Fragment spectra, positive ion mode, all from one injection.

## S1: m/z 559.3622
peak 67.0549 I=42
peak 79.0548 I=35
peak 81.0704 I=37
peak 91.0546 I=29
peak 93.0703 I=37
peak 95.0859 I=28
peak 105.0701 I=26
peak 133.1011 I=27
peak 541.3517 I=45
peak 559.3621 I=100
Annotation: Ion formula C33H51O7+; adduct and structure open. Confidence 0.95. Collision energy 27.5.
Assigned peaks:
- 67.0549: C5H7+
- 79.0548: C6H7+
- 81.0704: C6H9+
- 91.0546: C7H7+
- 93.0703: C7H9+
- 95.0859: C7H11+
- 105.0701: C8H9+
- 133.1011: C10H13+
- 541.3517: C33H49O6+ (H2O lost)
- 559.3621: C33H51O7+ precursor

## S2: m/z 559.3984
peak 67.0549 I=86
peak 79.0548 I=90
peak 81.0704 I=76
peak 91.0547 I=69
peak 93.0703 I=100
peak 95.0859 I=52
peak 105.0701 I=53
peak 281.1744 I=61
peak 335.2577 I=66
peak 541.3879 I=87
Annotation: Ion formula probably C34H55O6+. Confidence 0.81. Collision energy 27.5.
Assigned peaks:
- 67.0549: C5H7+
- 79.0548: C6H7+
- 81.0704: C6H9+
- 91.0547: C7H7+
- 93.0703: C7H9+
- 95.0859: C7H11+
- 105.0701: C8H9+
- 281.1744: C16H25O4+
- 335.2577: C21H35O3+
- 541.3879: C34H53O5+ (H2O lost)

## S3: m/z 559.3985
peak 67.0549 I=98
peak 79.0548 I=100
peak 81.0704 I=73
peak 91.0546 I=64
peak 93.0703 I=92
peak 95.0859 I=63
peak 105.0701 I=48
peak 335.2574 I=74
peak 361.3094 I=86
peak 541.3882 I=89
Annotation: Ion formula probably C34H55O6+. Confidence 0.81. Collision energy 27.5.
Assigned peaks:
- 67.0549: C5H7+
- 79.0548: C6H7+
- 81.0704: C6H9+
- 91.0546: C7H7+
- 93.0703: C7H9+
- 95.0859: C7H11+
- 105.0701: C8H9+
- 335.2574: C21H35O3+
- 361.3094: C24H41O2+
- 541.3882: C34H53O5+ (H2O lost)

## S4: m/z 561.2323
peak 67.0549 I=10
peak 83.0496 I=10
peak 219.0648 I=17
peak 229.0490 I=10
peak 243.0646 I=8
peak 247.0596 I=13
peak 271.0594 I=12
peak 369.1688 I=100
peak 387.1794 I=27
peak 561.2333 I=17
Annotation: Ion formula probably C29H37O11+. Confidence 0.78. Collision energy 27.5.
Assigned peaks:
- 67.0549: C5H7+
- 83.0496: C5H7O+
- 219.0648: C12H11O4+
- 229.0490: C13H9O4+
- 243.0646: C14H11O4+
- 247.0596: C13H11O5+
- 271.0594: C15H11O5+
- 369.1688: C22H25O5+
- 387.1794: C22H27O6+
- 561.2333: C29H37O11+ precursor

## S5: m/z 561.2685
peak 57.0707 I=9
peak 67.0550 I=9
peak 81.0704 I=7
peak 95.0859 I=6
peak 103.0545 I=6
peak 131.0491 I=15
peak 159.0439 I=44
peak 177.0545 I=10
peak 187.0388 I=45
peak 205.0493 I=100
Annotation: Ion formula C30H41O10+; adduct and structure open. Confidence 0.90. Collision energy 27.5.
Assigned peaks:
- 57.0707: C4H9+
- 67.0550: C5H7+
- 81.0704: C6H9+
- 95.0859: C7H11+
- 103.0545: C8H7+
- 131.0491: C9H7O+
- 159.0439: C10H7O2+
- 177.0545: C10H9O3+
- 187.0388: C11H7O3+
- 205.0493: C11H9O4+

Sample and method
Study organism: Houttuynia cordata
Instrument: Q Exactive
Data set: Reference metabolome of Houttuynia cordata, several tissues, redundant spectra removed
